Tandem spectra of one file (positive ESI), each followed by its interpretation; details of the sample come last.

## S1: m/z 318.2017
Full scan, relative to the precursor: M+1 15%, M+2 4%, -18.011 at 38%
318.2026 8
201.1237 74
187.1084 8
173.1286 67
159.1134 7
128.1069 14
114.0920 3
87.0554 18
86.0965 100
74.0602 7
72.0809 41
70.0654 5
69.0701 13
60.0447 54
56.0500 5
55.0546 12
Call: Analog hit: Ser-Ile | CCC(C)C(NC(=O)C(N)CO)C(=O)O | [M+H]+ | delta +99.0684 | +C5H9NO. 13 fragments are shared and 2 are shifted. That gives C14H27N3O5 ([M+H]+). The scaffold is a hypothesis. RT = 8.7 min CE 53.
Assigned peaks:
  318.2026 = C14H28N3O5+ precursor
  201.1237 = C9H17N2O3+ loss of C5H11NO2
  187.1084 = C8H15N2O3+ loss of C6H13NO2
  173.1286 = C8H17N2O2+ loss of C6H11NO3
  159.1134 = C7H15N2O2+ loss of C7H13NO3
  128.1069 = C7H14NO+ loss of C7H14N2O4
  87.0554 = C3H7N2O+
  86.0965 = C5H12N+
  74.0602 = C3H8NO+
  72.0809 = C4H10N+
  70.0654 = C4H8N+
  69.0701 = C5H9+
  60.0447 = C2H6NO+
  56.0500 = C3H6N+
  55.0546 = C4H7+

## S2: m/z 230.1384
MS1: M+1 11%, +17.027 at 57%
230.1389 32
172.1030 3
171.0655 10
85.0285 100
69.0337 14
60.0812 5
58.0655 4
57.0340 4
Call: Lipid: CAR 4:1 (C11H19NO4, [M+H]+). The chain is known only by its carbons and double bonds. RT = 7.3 min CE 53.
Assigned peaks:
  230.1389 = C11H20NO4+ precursor
  171.0655 = C8H11O4+ loss of C3H9N
  85.0285 = C4H5O2+ loss of C7H15NO2
  69.0337 = C4H5O+ loss of C7H15NO3
  60.0812 = C3H10N+ loss of C8H10O4
  58.0655 = C3H8N+ loss of C8H12O4

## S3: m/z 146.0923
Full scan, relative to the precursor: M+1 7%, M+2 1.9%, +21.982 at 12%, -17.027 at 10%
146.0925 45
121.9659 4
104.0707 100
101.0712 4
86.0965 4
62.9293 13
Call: Likely formula C5H11N3O2 ([M+H]+, ion C5H12N3O2+). Class: Carboxylic acids and derivatives. RT = 7.1 min CE 53.
Possible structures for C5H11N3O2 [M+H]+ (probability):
  Creatine methyl ester, COC(=O)CN(C)C(=N)N: 12%
  other: 88%
Assigned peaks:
  146.0925 = C5H12N3O2+ precursor
  104.0707 = C4H10NO2+ loss of CH2N2

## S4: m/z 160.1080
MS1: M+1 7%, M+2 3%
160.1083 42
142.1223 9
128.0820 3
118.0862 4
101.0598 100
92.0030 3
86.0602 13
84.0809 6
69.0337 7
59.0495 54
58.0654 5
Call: Likely formula C6H13N3O2 ([M+H]+, ion C6H14N3O2+). Class: Carboxylic acids and derivatives. RT = 7.2 min CE 53.
Possible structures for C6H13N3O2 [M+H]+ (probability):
  Guanidinobutyric acid methyl ester, COC(=O)CCCNC(=N)N: 49%
  other: 51%
Assigned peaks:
  160.1083 = C6H14N3O2+ precursor
  118.0862 = C5H12NO2+ loss of CH2N2
  101.0598 = C5H9O2+ loss of CH5N3
  86.0602 = C4H8NO+ loss of C2H6N2O
  84.0809 = C5H10N+ loss of CH4N2O2
  69.0337 = C4H5O+ loss of C2H9N3O
  59.0495 = C3H7O+ loss of C3H7N3O
  58.0654 = C3H8N+ loss of C3H6N2O2

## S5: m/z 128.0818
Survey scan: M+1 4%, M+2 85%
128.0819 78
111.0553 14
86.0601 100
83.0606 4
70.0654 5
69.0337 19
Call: Ion formula C5H10N3O+; adduct and structure open. RT = 7.9 min CE 53.
Possible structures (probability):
  4-guanidinobutanoic acid, NC(N)=NCCCC(=O)O as [M+H-H2O]+: 7%
  NC1=NCCCC(=O)N1 as [M+H]+ (in silico): 4%
  other: 89%
Assigned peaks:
  128.0819 = C5H10N3O+ precursor
  111.0553 = C5H7N2O+ loss of NH3
  86.0601 = C4H8NO+ loss of CH2N2
  70.0654 = C4H8N+ loss of CH2N2O
  69.0337 = C4H5O+ loss of CH5N3

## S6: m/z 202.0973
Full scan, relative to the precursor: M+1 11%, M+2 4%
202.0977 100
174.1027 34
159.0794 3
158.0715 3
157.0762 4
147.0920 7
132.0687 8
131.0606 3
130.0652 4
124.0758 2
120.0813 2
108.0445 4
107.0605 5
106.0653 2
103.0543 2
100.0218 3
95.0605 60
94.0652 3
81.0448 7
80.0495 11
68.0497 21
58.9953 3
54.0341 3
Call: Ion formula C11H12N3O+; adduct and structure open. RT = 7.3 min CE 53.
Assigned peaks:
  202.0977 = C11H12N3O+ precursor
  174.1027 = C10H12N3+ loss of CO
  158.0715 = C9H8N3+ loss of C2H4O
  157.0762 = C10H9N2+ loss of CH3NO
  147.0920 = C9H11N2+ loss of C2HNO
  132.0687 = C8H8N2+•
  131.0606 = C8H7N2+ loss of C3H5NO
  130.0652 = C9H8N+ loss of C2H4N2O
  108.0445 = C6H6NO+ loss of C5H6N2
  107.0605 = C6H7N2+ loss of C5H5NO
  95.0605 = C5H7N2+ loss of C6H5NO
  94.0652 = C6H8N+ loss of C5H4N2O
  81.0448 = C4H5N2+ loss of C7H7NO
  80.0495 = C5H6N+ loss of C6H6N2O
  68.0497 = C4H6N+ loss of C7H6N2O
  54.0341 = C3H4N+ loss of C8H8N2O

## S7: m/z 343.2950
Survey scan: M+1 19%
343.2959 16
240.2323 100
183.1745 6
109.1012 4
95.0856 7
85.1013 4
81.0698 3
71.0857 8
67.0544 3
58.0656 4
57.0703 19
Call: [M+H]+, C19H38N2O3, CCCCCCCCCCCC(=O)NCCC[N+](C)(C)CC(=O)[O-], Lauramidopropyl betaine [level 2] Chain, branch and double-bond positions are not determined. Compound class: Organic acids and derivatives > Carboxylic acids and derivatives. RT = 7.9 min CE 53.
Assigned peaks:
  343.2959 = C19H39N2O3+ precursor
  240.2323 = C15H30NO+ loss of C4H9NO2
  183.1745 = C12H23O+ loss of C7H16N2O2
  109.1012 = C8H13+
  95.0856 = C7H11+
  85.1013 = C6H13+
  81.0698 = C6H9+
  71.0857 = C5H11+
  67.0544 = C5H7+
  58.0656 = C3H8N+
  57.0703 = C4H9+

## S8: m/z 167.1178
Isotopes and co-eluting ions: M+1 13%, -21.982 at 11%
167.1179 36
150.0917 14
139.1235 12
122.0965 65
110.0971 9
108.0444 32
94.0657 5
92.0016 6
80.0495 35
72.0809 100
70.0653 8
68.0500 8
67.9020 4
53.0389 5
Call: Likely formula C9H14N2O ([M+H]+, ion C9H15N2O+). RT = 7.0 min CE 53.
Assigned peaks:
  167.1179 = C9H15N2O+ precursor
  150.0917 = C9H12NO+ loss of NH3
  139.1235 = C8H15N2+ loss of CO
  122.0965 = C8H12N+ loss of CH3NO
  110.0971 = C7H12N+ loss of C2H3NO
  108.0444 = C6H6NO+ loss of C3H9N
  94.0657 = C6H8N+ loss of C3H7NO
  80.0495 = C5H6N+ loss of C4H9NO
  72.0809 = C4H10N+ loss of C5H5NO
  70.0653 = C4H8N+ loss of C5H7NO
  68.0500 = C4H6N+ loss of C5H9NO
  53.0389 = C4H5+ loss of C5H10N2O

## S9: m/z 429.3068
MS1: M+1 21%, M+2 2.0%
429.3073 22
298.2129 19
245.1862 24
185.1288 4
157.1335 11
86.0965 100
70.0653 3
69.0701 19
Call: Likely formula C21H40N4O5 ([M+H]+, ion C21H41N4O5+). Class: Polypeptides. RT = 7.5 min CE 53.
Assigned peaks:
  429.3073 = C21H41N4O5+ precursor
  298.2129 = C15H28N3O3+ loss of C6H13NO2
  245.1862 = C12H25N2O3+ loss of C9H16N2O2
  185.1288 = C9H17N2O2+
  157.1335 = C8H17N2O+
  86.0965 = C5H12N+
  69.0701 = C5H9+

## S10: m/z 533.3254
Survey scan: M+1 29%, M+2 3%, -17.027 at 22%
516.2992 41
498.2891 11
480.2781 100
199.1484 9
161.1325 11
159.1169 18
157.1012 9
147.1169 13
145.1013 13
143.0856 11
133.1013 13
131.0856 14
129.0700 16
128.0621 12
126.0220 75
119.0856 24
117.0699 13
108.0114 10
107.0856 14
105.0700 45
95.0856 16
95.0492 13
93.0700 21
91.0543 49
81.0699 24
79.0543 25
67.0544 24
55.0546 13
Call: Tentative: Taurocholic acid (C26H45NO7S, [M+NH4]+), CC(CCC(=O)NCCS(=O)(=O)O)C1CCC2C3C(O)CC4CC(O)CCC4(C)C3CC(O)C12C, or a close isomer. Compound class: Lipids and lipid-like molecules > Steroids and steroid derivatives. RT = 6.3 min CE 53.
Assigned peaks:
  498.2891 = C26H44NO6S+ loss of H2O + NH3
  480.2781 = C26H42NO5S+ loss of 2 H2O + NH3
  199.1484 = C15H19+
  161.1325 = C12H17+
  159.1169 = C12H15+
  157.1012 = C12H13+
  147.1169 = C11H15+
  145.1013 = C11H13+
  143.0856 = C11H11+
  133.1013 = C10H13+
  131.0856 = C10H11+
  126.0220 = C2H8NO3S+
  119.0856 = C9H11+
  107.0856 = C8H11+
  105.0700 = C8H9+
  95.0856 = C7H11+
  93.0700 = C7H9+
  91.0543 = C7H7+
  81.0699 = C6H9+
  79.0543 = C6H7+
  67.0544 = C5H7+
  55.0546 = C4H7+

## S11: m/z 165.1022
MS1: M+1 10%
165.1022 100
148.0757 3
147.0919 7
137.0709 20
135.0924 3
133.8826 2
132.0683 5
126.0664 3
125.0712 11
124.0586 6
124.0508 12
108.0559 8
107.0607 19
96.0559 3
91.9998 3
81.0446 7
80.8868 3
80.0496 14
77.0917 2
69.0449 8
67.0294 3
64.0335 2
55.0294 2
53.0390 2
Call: Ion formula C9H13N2O+; adduct and structure open. RT = 7.2 min CE 53.
Assigned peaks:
  165.1022 = C9H13N2O+ precursor
  148.0757 = C9H10NO+ loss of NH3
  147.0919 = C9H11N2+ loss of H2O
  137.0709 = C7H9N2O+ loss of C2H4
  135.0924 = C8H11N2+ loss of CH2O
  132.0683 = C8H8N2+•
  125.0712 = C6H9N2O+ loss of C3H4
  107.0607 = C6H7N2+ loss of C3H6O
  81.0446 = C4H5N2+ loss of C5H8O
  80.0496 = C5H6N+ loss of C4H7NO
  69.0449 = C3H5N2+ loss of C6H8O
  67.0294 = C3H3N2+ loss of C6H10O
  55.0294 = C2H3N2+ loss of C7H10O
  53.0390 = C4H5+ loss of C5H8N2O

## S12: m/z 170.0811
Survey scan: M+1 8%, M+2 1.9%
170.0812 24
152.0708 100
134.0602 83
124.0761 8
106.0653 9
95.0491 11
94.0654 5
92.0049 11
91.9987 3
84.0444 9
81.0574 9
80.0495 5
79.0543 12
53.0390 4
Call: C8H11NO3, [M+H]+: pyridoxine or an isomer (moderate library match). Cc1ncc(CO)c(CO)c1O. Class: Pyridines and derivatives. RT = 6.8 min CE 53.
Assigned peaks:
  170.0812 = C8H12NO3+ precursor
  152.0708 = C8H10NO2+ loss of H2O
  134.0602 = C8H8NO+ loss of 2 H2O
  124.0761 = C7H10NO+ loss of CH2O2
  106.0653 = C7H8N+ loss of CH2O2 + H2O
  95.0491 = C6H7O+ loss of C2H5NO2
  94.0654 = C6H8N+ loss of C2H4O3
  80.0495 = C5H6N+ loss of C3H6O3
  79.0543 = C6H7+ loss of C2H5NO3
  53.0390 = C4H5+ loss of C4H7NO3

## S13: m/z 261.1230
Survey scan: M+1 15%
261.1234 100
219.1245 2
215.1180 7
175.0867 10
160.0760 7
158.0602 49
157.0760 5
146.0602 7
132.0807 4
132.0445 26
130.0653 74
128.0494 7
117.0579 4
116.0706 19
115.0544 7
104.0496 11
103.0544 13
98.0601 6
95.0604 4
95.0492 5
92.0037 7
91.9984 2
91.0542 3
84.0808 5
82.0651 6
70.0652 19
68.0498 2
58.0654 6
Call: Ion formula C14H17N2O3+; adduct and structure open. RT = 7.7 min CE 53.
Assigned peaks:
  261.1234 = C14H17N2O3+ precursor
  215.1180 = C13H15N2O+ loss of CH2O2
  175.0867 = C10H11N2O+ loss of C4H6O2
  160.0760 = C10H10NO+ loss of C4H7NO2
  158.0602 = C10H8NO+ loss of C4H9NO2
  157.0760 = C10H9N2+ loss of C4H8O3
  146.0602 = C9H8NO+ loss of C5H9NO2
  132.0807 = C9H10N+ loss of C5H7NO3
  132.0445 = C8H6NO+ loss of C6H11NO2
  130.0653 = C9H8N+ loss of C5H9NO3
  128.0494 = C9H6N+ loss of C5H11NO3
  116.0706 = C5H10NO2+ loss of C9H7NO
  115.0544 = C9H7+ loss of C5H10N2O3
  104.0496 = C7H6N+ loss of C7H11NO3
  103.0544 = C8H7+ loss of C6H10N2O3
  98.0601 = C5H8NO+ loss of C9H9NO2
  95.0604 = C5H7N2+ loss of C9H10O3
  95.0492 = C6H7O+ loss of C8H10N2O2
  84.0808 = C5H10N+ loss of C9H7NO3
  82.0651 = C5H8N+ loss of C9H9NO3
  70.0652 = C4H8N+ loss of C10H9NO3
  58.0654 = C3H8N+

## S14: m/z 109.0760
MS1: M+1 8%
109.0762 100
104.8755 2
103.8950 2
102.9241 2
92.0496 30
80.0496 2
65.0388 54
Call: Likely formula C6H8N2 ([M+H]+, ion C6H9N2+). RT = 7.9 min CE 53.
Assigned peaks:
  109.0762 = C6H9N2+ precursor
  92.0496 = C6H6N+ loss of NH3
  65.0388 = C5H5+ loss of CH4N2

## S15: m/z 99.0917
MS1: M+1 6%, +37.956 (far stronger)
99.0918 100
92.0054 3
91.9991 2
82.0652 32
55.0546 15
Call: Likely formula C5H10N2 ([M+H]+, ion C5H11N2+). RT = 7.4 min CE 53.
Possible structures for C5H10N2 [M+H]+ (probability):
  3-methylbut-2-enimidamide, CC(C)=CC(=N)N: 18%
  piperidin-2-imine, [H]N=C1CCCCN1: 11%
  3-methylbut-3-enimidamide, C=C(C)CC(=N)N: 9%
  other: 62%
Assigned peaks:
  99.0918 = C5H11N2+ precursor
  82.0652 = C5H8N+ loss of NH3
  55.0546 = C4H7+ loss of CH4N2

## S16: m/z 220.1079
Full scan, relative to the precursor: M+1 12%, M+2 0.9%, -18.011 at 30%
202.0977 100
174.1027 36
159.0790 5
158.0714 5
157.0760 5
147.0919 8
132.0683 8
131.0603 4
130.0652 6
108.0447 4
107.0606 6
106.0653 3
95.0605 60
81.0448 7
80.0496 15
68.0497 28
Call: Likely formula C11H13N3O2 ([M+H]+, ion C11H14N3O2+). RT = 7.3 min CE 53.
Possible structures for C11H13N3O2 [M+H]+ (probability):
  O=Cc1ccc(CO)n1CCc1c[nH]cn1 (in silico): 15%
  2-(1H-imidazol-5-yl)-4-(1H-pyrrol-3-yl)butanoic acid, O=C(O)C(CCc1cc[nH]c1)c1cnc[nH]1: 3%
  other: 82%
Assigned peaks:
  202.0977 = C11H12N3O+ loss of H2O
  174.1027 = C10H12N3+ loss of CH2O2
  158.0714 = C9H8N3+ loss of C2H6O2
  157.0760 = C10H9N2+ loss of CH5NO2
  147.0919 = C9H11N2+ loss of C2H3NO2
  130.0652 = C9H8N+ loss of C2H6N2O2
  107.0606 = C6H7N2+ loss of C5H7NO2
  95.0605 = C5H7N2+ loss of C6H7NO2
  81.0448 = C4H5N2+ loss of C7H9NO2
  80.0496 = C5H6N+ loss of C6H8N2O2
  68.0497 = C4H6N+ loss of C7H8N2O2

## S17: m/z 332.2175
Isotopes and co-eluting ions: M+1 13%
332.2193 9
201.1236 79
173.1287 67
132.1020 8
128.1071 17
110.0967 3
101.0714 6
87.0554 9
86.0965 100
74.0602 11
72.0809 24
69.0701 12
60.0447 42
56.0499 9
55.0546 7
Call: Likely formula C15H29N3O5 ([M+H]+, ion C15H30N3O5+). Class: Carboxylic acids and derivatives. RT = 8.5 min CE 53.
Assigned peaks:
  332.2193 = C15H30N3O5+ precursor
  201.1236 = C9H17N2O3+ loss of C6H13NO2
  173.1287 = C8H17N2O2+ loss of C7H13NO3
  132.1020 = C6H14NO2+
  128.1071 = C7H14NO+
  101.0714 = C4H9N2O+
  87.0554 = C3H7N2O+
  86.0965 = C5H12N+
  74.0602 = C3H8NO+
  72.0809 = C4H10N+
  69.0701 = C5H9+
  60.0447 = C2H6NO+
  56.0499 = C3H6N+
  55.0546 = C4H7+

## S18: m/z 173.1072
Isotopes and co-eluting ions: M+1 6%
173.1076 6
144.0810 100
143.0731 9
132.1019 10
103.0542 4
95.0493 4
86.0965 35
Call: Ion formula C11H13N2+; adduct and structure open. Class: Indoles and derivatives. RT = 7.9 min CE 53.
Assigned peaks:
  173.1076 = C11H13N2+ precursor
  144.0810 = C10H10N+ loss of CH3N

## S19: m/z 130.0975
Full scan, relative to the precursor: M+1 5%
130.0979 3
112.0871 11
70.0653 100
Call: Likely formula C5H11N3O ([M+H]+, ion C5H12N3O+). RT = 8.6 min CE 53.
Possible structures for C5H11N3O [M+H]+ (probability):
  4-guanidinobutanal, N=C(N)NCCCC=O: 30%
  2-hydroxypyrrolidine-1-carboximidamide, N=C(N)N1CCCC1O: 15%
  other: 55%
Assigned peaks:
  130.0979 = C5H12N3O+ precursor
  112.0871 = C5H10N3+ loss of H2O
  70.0653 = C4H8N+ loss of CH4N2O

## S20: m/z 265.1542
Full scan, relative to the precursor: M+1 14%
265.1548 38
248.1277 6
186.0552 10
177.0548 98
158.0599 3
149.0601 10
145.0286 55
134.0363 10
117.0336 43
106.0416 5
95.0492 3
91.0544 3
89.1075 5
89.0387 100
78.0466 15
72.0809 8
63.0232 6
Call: Feruloylputrescine, C14H20N2O3, [M+H]+, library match (level 2). SMILES COc1cc(C=CC(=O)NCCCCN)ccc1O. (Phenylpropanoids and polyketides > Cinnamic acids and derivatives). RT = 8.7 min CE 53.
Assigned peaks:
  265.1548 = C14H21N2O3+ precursor
  248.1277 = C14H18NO3+ loss of NH3
  177.0548 = C10H9O3+ feruloyl acylium
  149.0601 = C9H9O2+ loss of C5H12N2O
  145.0286 = C9H5O2+ loss of C5H16N2O
  134.0363 = C8H6O2+•
  117.0336 = C8H5O+ loss of C6H16N2O2
  95.0492 = C6H7O+ loss of C8H14N2O2
  91.0544 = C7H7+ benzyl/tropylium
  89.1075 = C4H13N2+ loss of C10H8O3
  89.0387 = C7H5+ loss of C7H16N2O3
  78.0466 = C6H6+•
  72.0809 = C4H10N+ loss of C10H11NO3
  63.0232 = C5H3+

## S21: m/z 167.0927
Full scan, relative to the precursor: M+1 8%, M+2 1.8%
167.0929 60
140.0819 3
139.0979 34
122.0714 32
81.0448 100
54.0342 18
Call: Ion formula C7H11N4O+; adduct and structure open. Class: Diazines. RT = 8.0 min CE 53.
Assigned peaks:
  167.0929 = C7H11N4O+ precursor
  139.0979 = C6H11N4+ loss of CO
  122.0714 = C6H8N3+ loss of CH3NO
  81.0448 = C4H5N2+ loss of C3H6N2O
  54.0342 = C3H4N+ loss of C4H7N3O

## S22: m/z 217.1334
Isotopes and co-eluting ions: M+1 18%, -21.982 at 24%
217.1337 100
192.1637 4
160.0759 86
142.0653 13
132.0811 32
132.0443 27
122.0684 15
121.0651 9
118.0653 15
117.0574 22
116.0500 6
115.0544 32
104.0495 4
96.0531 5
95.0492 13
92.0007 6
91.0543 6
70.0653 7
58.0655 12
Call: Likely formula C13H16N2O ([M+H]+, ion C13H17N2O+). RT = 6.3 min CE 53.
Possible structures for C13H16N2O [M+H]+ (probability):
  2'-ethylspiro[1H-indole-3,3'-pyrrolidine]-2-one, CCC1NCCC12C(=O)Nc1ccccc12: 5%
  CC1N(C)CCC12C(=O)Nc1ccccc12 (in silico): 4%
  2',2'-dimethylspiro[1H-indole-3,3'-pyrrolidine]-2-one, CC1(C)NCCC12C(=O)Nc1ccccc12: 4%
  1'-ethylspiro[1H-indole-3,3'-pyrrolidine]-2-one, CCN1CCC2(C1)C(=O)Nc1ccccc12: 3%
  other: 84%
Assigned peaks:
  217.1337 = C13H17N2O+ precursor
  160.0759 = C10H10NO+ loss of C3H7N
  142.0653 = C10H8N+ loss of C3H9NO
  132.0811 = C9H10N+ loss of C4H7NO
  132.0443 = C8H6NO+ loss of C5H11N
  121.0651 = C8H9O+ loss of C5H8N2
  118.0653 = C8H8N+ loss of C5H9NO
  117.0574 = C8H7N+•
  116.0500 = C8H6N+ loss of C5H11NO
  115.0544 = C9H7+ loss of C4H10N2O
  104.0495 = C7H6N+ loss of C6H11NO
  95.0492 = C6H7O+ loss of C7H10N2
  91.0543 = C7H7+ loss of C6H10N2O
  70.0653 = C4H8N+ loss of C9H9NO
  58.0655 = C3H8N+ loss of C10H9NO

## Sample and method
Species: Mus musculus
Mass spectrometer: Thermo Q Exactive Orbitrap
Study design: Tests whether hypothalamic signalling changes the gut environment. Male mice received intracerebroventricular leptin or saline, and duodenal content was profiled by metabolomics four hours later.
Time: 4 h after injection
Treatment: vehicle (saline)
Material: duodenum intestinal content
Sample metadata: sample source: Intestinal content; chromatography: HILIC; Merck SeQuant ZIC-HILIC (150 x 2.1 mm, 5 µm)
Data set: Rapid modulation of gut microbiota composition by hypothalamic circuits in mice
